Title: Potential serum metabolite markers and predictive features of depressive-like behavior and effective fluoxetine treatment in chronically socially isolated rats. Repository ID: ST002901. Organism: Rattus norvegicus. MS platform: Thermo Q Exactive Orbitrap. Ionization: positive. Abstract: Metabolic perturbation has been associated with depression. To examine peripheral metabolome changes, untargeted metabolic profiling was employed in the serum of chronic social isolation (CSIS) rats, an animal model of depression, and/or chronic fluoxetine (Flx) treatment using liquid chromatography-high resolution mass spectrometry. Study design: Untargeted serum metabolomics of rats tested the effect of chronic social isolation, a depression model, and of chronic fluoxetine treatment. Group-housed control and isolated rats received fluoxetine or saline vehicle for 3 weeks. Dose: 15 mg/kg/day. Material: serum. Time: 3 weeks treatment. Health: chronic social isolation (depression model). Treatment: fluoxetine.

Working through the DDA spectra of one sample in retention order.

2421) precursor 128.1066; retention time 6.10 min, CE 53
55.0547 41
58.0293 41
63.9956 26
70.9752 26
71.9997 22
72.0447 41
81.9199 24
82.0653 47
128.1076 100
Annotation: Ion formula C7H14NO+; adduct and structure open.
Annotated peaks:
- 128.1076 = C7H14NO+ precursor
- 82.0653 = C5H8N+ (C2H6O lost)
- 72.0447 = C3H6NO+ (C4H8 lost)
- 58.0293 = C2H4NO+ (C5H10 lost)
- 55.0547 = C4H7+ (C3H7NO lost)

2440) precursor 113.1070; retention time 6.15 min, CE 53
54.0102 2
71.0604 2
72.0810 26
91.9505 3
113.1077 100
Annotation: Ion formula C6H13N2+; adduct and structure open.
Annotated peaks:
- 113.1077 = C6H13N2+ precursor
- 72.0810 = C4H10N+ (C2H3N lost)
- 71.0604 = C3H7N2+ (C3H6 lost)

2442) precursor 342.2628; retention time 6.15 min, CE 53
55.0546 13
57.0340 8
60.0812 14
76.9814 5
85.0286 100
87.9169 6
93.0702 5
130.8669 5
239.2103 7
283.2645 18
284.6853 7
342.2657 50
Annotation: Ion formula C19H36NO4+; adduct and structure open. Likely class: Fatty Acyls.
Annotated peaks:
- 342.2657 = C19H36NO4+ precursor
- 283.2645 = C18H35O2+ (CHNO2 lost)
- 93.0702 = C7H9+
- 85.0286 = C4H5O2+
- 60.0812 = C3H10N+
- 57.0340 = C3H5O+
- 55.0546 = C4H7+

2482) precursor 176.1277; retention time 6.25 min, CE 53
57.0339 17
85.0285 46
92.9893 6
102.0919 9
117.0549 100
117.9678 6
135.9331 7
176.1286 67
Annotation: C8H18NO3+; most likely C8H18NO3 as [M]+. No structure assigned.
Annotated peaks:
- 176.1286 = C8H18NO3+ precursor
- 117.0549 = C5H9O3+ (C3H9N lost)
- 102.0919 = C5H12NO+ (C3H6O2 lost)
- 85.0285 = C4H5O2+ (C4H13NO lost)
- 57.0339 = C3H5O+ (C5H13NO2 lost)
Possible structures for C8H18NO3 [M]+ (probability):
- [(2R)-2-hydroxy-4-methoxy-4-oxobutyl]-trimethylazanium, COC(=O)CC(O)C[N+](C)(C)C (0.49)
- none of these (0.51)

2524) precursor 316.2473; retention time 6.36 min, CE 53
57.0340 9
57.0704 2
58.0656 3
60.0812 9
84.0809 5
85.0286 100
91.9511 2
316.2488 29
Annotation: CAR 10:0, C17H33NO4, [M+H]+ (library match).
Annotated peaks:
- 316.2488 = C17H34NO4+ precursor
- 85.0286 = C4H5O2+
- 84.0809 = C5H10N+
- 60.0812 = C3H10N+
- 58.0656 = C3H8N+
- 57.0704 = C4H9+
- 57.0340 = C3H5O+

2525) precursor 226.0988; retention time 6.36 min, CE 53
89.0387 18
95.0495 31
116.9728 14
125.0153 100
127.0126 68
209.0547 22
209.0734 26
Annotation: Ion formula C12H17ClNO+; adduct and structure open.
Annotated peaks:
- 209.0734 = C12H14ClO+ (NH3 lost)
- 125.0153 = C7H6Cl+ (C5H11NO lost)
- 95.0495 = C6H7O+ (C6H10ClN lost)
- 89.0387 = C7H5+ (C5H12ClNO lost)

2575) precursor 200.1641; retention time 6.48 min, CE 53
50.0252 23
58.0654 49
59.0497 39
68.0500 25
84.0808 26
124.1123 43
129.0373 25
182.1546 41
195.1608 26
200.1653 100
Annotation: Tentative composition C11H22NO2+.
Annotated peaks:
- 200.1653 = C11H22NO2+ precursor
- 182.1546 = C11H20NO+ (H2O lost)
- 124.1123 = C8H14N+ (C3H8O2 lost)
- 84.0808 = C5H10N+ (C6H12O2 lost)
- 68.0500 = C4H6N+ (C7H16O2 lost)
- 59.0497 = C3H7O+ (C8H15NO lost)
- 58.0654 = C3H8N+ (C8H14O2 lost)

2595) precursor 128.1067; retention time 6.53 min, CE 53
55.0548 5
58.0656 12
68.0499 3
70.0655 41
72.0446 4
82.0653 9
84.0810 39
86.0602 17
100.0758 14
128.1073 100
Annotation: Ion formula C7H14NO+; adduct and structure open.
Annotated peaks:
- 128.1073 = C7H14NO+ precursor
- 100.0758 = C5H10NO+ (C2H4 lost)
- 86.0602 = C4H8NO+ (C3H6 lost)
- 84.0810 = C5H10N+ (C2H4O lost)
- 82.0653 = C5H8N+ (C2H6O lost)
- 72.0446 = C3H6NO+ (C4H8 lost)
- 70.0655 = C4H8N+ (C3H6O lost)
- 68.0499 = C4H6N+ (C3H8O lost)
- 58.0656 = C3H8N+ (C4H6O lost)
- 55.0548 = C4H7+ (C3H7NO lost)

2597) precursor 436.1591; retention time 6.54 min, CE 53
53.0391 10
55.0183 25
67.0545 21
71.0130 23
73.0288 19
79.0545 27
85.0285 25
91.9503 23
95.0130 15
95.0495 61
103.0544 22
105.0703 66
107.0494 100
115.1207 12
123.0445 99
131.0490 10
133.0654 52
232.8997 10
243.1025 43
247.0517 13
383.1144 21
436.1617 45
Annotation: C21H26NO9+; most likely C21H22O9 as [M+NH4]+. No structure assigned.
Annotated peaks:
- 436.1617 = C21H26NO9+ precursor
- 383.1144 = C21H19O7+ (2 H2O + NH3 lost)
- 243.1025 = C15H15O3+ (C6H11NO6 lost)
- 133.0654 = C9H9O+
- 131.0490 = C9H7O+
- 123.0445 = C7H7O2+
- 107.0494 = C7H7O+
- 105.0703 = C8H9+
- 103.0544 = C8H7+
- 95.0495 = C6H7O+
- 95.0130 = C5H3O2+
- 85.0285 = C4H5O2+
- 79.0545 = C6H7+
- 73.0288 = C3H5O2+
- 71.0130 = C3H3O2+
- 67.0545 = C5H7+
- 55.0183 = C3H3O+
- 53.0391 = C4H5+
Possible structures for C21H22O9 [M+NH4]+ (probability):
- Equol 7-O-glucuronide, O=C(O)C1OC(Oc2ccc3c(c2)OCC(c2ccc(O)cc2)C3)C(O)C(O)C1O (0.33)
- Equol 4'-O-glucuronide, O=C(O)C1OC(Oc2ccc(C3COc4cc(O)ccc4C3)cc2)C(O)C(O)C1O (0.06)
- none of these (0.61)

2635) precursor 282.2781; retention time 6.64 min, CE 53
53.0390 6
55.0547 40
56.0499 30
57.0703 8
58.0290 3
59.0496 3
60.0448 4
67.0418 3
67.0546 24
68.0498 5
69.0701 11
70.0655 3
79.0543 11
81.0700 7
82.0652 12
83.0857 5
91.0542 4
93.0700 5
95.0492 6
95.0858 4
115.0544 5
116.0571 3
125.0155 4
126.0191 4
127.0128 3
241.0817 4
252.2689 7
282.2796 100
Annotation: Ion formula C18H36NO+; adduct and structure open.
Annotated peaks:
- 282.2796 = C18H36NO+ precursor
- 252.2689 = C17H34N+ (CH2O lost)
- 95.0858 = C7H11+ (C11H25NO lost)
- 95.0492 = C6H7O+ (C12H29N lost)
- 93.0700 = C7H9+ (C11H27NO lost)
- 91.0542 = C7H7+ (C11H29NO lost)
- 83.0857 = C6H11+ (C12H25NO lost)
- 82.0652 = C5H8N+
- 81.0700 = C6H9+
- 79.0543 = C6H7+
- 70.0655 = C4H8N+
- 69.0701 = C5H9+
- 68.0498 = C4H6N+
- 67.0546 = C5H7+
- 60.0448 = C2H6NO+
- 59.0496 = C3H7O+
- 58.0290 = C2H4NO+
- 57.0703 = C4H9+
- 56.0499 = C3H6N+
- 55.0547 = C4H7+
- 53.0390 = C4H5+

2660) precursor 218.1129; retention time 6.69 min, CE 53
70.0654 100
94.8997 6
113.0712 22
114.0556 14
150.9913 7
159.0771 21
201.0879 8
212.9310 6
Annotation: [M+H]+ of C8H15N3O4. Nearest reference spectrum Acetylcitrulline, CC(O)=NC(CCCNC(=N)O)C(=O)O; the fit is partial, so an isomer is as likely.
Annotated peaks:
- 201.0879 = C8H13N2O4+ (NH3 lost)
- 159.0771 = C6H11N2O3+ (C2H5NO lost)
- 114.0556 = C5H8NO2+ (C3H8N2O2 lost)
- 113.0712 = C5H9N2O+ (C3H7NO3 lost)
- 70.0654 = C4H8N+ (C4H8N2O4 lost)

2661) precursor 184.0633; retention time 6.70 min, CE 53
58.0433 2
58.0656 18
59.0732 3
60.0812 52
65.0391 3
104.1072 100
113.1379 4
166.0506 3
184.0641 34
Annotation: Ion formula C5H14NO4S+; adduct and structure open. Likely class: Organic sulfuric acids and derivatives.
Annotated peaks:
- 184.0641 = C5H14NO4S+ precursor
- 104.1072 = C5H14NO+ (SO3 lost)
- 60.0812 = C3H10N+ (C2H4O4S lost)
- 58.0656 = C3H8N+ (C2H6O4S lost)

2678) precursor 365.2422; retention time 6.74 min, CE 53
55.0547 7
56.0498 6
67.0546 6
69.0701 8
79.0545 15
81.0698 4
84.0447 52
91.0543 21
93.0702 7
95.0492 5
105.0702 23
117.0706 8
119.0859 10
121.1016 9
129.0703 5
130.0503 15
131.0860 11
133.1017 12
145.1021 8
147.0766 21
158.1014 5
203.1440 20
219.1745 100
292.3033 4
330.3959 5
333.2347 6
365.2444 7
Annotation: C20H33N2O4+; most likely C20H32N2O4 as [M+H]+. No structure assigned. Likely class: Carboxylic acids and derivatives.
Annotated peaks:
- 365.2444 = C20H33N2O4+ precursor
- 219.1745 = C15H23O+ (C5H10N2O3 lost)
- 203.1440 = C14H19O+ (C6H14N2O3 lost)
- 147.0766 = C5H11N2O3+
- 145.1021 = C11H13+
- 133.1017 = C10H13+
- 131.0860 = C10H11+
- 130.0503 = C5H8NO3+
- 129.0703 = C10H9+
- 121.1016 = C9H13+
- 119.0859 = C9H11+
- 117.0706 = C9H9+
- 105.0702 = C8H9+
- 95.0492 = C6H7O+
- 93.0702 = C7H9+
- 91.0543 = C7H7+
- 84.0447 = C4H6NO+
- 81.0698 = C6H9+
- 79.0545 = C6H7+
- 69.0701 = C5H9+
- 67.0546 = C5H7+
- 56.0498 = C3H6N+
- 55.0547 = C4H7+
Possible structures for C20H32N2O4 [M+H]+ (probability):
- CC(C)(C)c1cc(CNC(CCC(N)=O)C(=O)O)cc(C(C)(C)C)c1O (in silico) (0.09)
- CC(C)(C)c1cc(CNC(=O)CCC(N)C(=O)O)cc(C(C)(C)C)c1O (in silico) (0.05)
- none of these (0.86)

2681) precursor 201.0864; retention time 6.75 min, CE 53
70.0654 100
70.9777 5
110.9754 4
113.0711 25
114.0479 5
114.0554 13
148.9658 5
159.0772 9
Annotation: Ion formula C8H13N2O4+; adduct and structure open. Likely class: Carboxylic acids and derivatives.
Annotated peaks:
- 159.0772 = C6H11N2O3+ (C2H2O lost)
- 114.0554 = C5H8NO2+ (C3H5NO2 lost)
- 113.0711 = C5H9N2O+ (C3H4O3 lost)
- 70.0654 = C4H8N+ (C4H5NO4 lost)

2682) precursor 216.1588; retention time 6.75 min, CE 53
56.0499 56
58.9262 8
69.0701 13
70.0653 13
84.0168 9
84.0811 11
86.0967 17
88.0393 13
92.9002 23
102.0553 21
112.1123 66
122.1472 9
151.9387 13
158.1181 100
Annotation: C11H22NO3+; most likely C11H21NO3 as [M+H]+. No structure assigned. Likely class: Carboxylic acids and derivatives.
Annotated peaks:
- 158.1181 = C8H16NO2+ (C3H6O lost)
- 112.1123 = C7H14N+ (C4H8O3 lost)
- 102.0553 = C4H8NO2+ (C7H14O lost)
- 88.0393 = C3H6NO2+ (C8H16O lost)
- 86.0967 = C5H12N+ (C6H10O3 lost)
- 84.0811 = C5H10N+ (C6H12O3 lost)
- 70.0653 = C4H8N+ (C7H14O3 lost)
- 69.0701 = C5H9+ (C6H13NO3 lost)
- 56.0499 = C3H6N+ (C8H16O3 lost)
Possible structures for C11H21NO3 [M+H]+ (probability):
- CC(=O)CC(C)NC(CC(C)C)C(=O)O (0.30)
- CCC(C)C(NC(C)CC(C)=O)C(=O)O (0.06)
- none of these (0.64)

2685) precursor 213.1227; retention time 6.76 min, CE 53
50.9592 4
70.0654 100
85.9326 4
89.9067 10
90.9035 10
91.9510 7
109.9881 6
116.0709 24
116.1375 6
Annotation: C10H17N2O3+; most likely C10H16N2O3 as [M+H]+. No structure assigned. Likely class: Carboxylic acids and derivatives.
Annotated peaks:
- 116.0709 = C5H10NO2+ (C5H7NO lost)
- 109.9881 = C4NO3+ (C6H17N lost)
- 70.0654 = C4H8N+ (C6H9NO3 lost)
Possible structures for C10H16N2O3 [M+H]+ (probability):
- Pro-Pro, O=C(O)C1CCCN1C(=O)C1CCCN1 (0.44)
- none of these (0.56)

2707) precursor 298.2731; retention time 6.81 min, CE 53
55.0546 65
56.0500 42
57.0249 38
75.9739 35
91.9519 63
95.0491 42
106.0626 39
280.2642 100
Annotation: Ion formula C18H36NO2+; adduct and structure open.
Annotated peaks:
- 280.2642 = C18H34NO+ (H2O lost)
- 95.0491 = C6H7O+
- 56.0500 = C3H6N+
- 55.0546 = C4H7+
Possible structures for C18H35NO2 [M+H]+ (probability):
- Cassine, CC(=O)CCCCCCCCCCC1CCC(O)C(C)N1 (0.09)
- 3-dehydrosphingosine, CCCCCCCCCCCCCC=CC(=O)C(N)CO (0.05)
- none of these (0.86)

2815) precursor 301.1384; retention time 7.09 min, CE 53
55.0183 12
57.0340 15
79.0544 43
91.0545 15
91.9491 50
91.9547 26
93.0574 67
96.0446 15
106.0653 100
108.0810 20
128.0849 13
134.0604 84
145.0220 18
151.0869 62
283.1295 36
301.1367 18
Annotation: Tentative composition C13H21N2O6+.
Annotated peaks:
- 301.1367 = C13H21N2O6+ precursor
- 283.1295 = C13H19N2O5+ (H2O lost)
- 151.0869 = C8H11N2O+ (C5H10O5 lost)
- 134.0604 = C8H8NO+ (C5H13NO5 lost)
- 108.0810 = C7H10N+ (C6H11NO6 lost)
- 106.0653 = C7H8N+ (C6H13NO6 lost)
- 96.0446 = C5H6NO+
- 93.0574 = C6H7N+•
- 91.0545 = C7H7+
- 79.0544 = C6H7+
- 57.0340 = C3H5O+
- 55.0183 = C3H3O+

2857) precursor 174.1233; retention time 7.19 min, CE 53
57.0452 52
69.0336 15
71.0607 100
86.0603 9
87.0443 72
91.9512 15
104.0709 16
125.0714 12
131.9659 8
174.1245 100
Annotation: C7H16N3O2+; most likely C7H15N3O2 as [M+H]+. No structure assigned. Likely class: Carboxylic acids and derivatives.
Annotated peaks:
- 174.1245 = C7H16N3O2+ precursor
- 125.0714 = C6H9N2O+ (CH7NO lost)
- 104.0709 = C4H10NO2+ (C3H6N2 lost)
- 87.0443 = C4H7O2+ (C3H9N3 lost)
- 86.0603 = C4H8NO+ (C3H8N2O lost)
- 71.0607 = C3H7N2+ (C4H9NO2 lost)
- 69.0336 = C4H5O+ (C3H11N3O lost)
- 57.0452 = C2H5N2+ (C5H11NO2 lost)
Possible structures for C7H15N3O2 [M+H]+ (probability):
- CN=C(NC)NCCCC(=O)O (in silico) (0.21)
- none of these (0.79)

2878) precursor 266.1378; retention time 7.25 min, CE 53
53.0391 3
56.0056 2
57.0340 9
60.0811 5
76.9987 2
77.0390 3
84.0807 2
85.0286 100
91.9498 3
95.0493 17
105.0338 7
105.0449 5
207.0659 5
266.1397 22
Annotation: Ion formula C14H20NO4+; adduct and structure open.
Annotated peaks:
- 266.1397 = C14H20NO4+ precursor
- 207.0659 = C11H11O4+ (C3H9N lost)
- 105.0338 = C7H5O+ (C7H15NO3 lost)
- 95.0493 = C6H7O+ (C8H13NO3 lost)
- 85.0286 = C4H5O2+ (C10H15NO2 lost)
- 60.0811 = C3H10N+
- 57.0340 = C3H5O+

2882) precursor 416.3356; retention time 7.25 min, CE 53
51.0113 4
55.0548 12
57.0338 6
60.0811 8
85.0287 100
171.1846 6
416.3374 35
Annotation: acylcarnitine; CAR 16:0;O; C23H45NO5; [M+H]+. Only the carbons, unsaturation and extra oxygens of the chain are known.
Annotated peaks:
- 416.3374 = C23H46NO5+ precursor
- 85.0287 = C4H5O2+
- 60.0811 = C3H10N+
- 57.0338 = C3H5O+
- 55.0548 = C4H7+

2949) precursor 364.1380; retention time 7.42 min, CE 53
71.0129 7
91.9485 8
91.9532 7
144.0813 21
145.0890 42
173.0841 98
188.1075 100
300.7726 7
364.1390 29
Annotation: Level 4: C18H22NO7+.
Annotated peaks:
- 364.1390 = C18H22NO7+ precursor
- 188.1075 = C12H14NO+ (C6H8O6 lost)
- 173.0841 = C11H11NO+•
- 145.0890 = C10H11N+•
- 144.0813 = C10H10N+
- 71.0129 = C3H3O2+
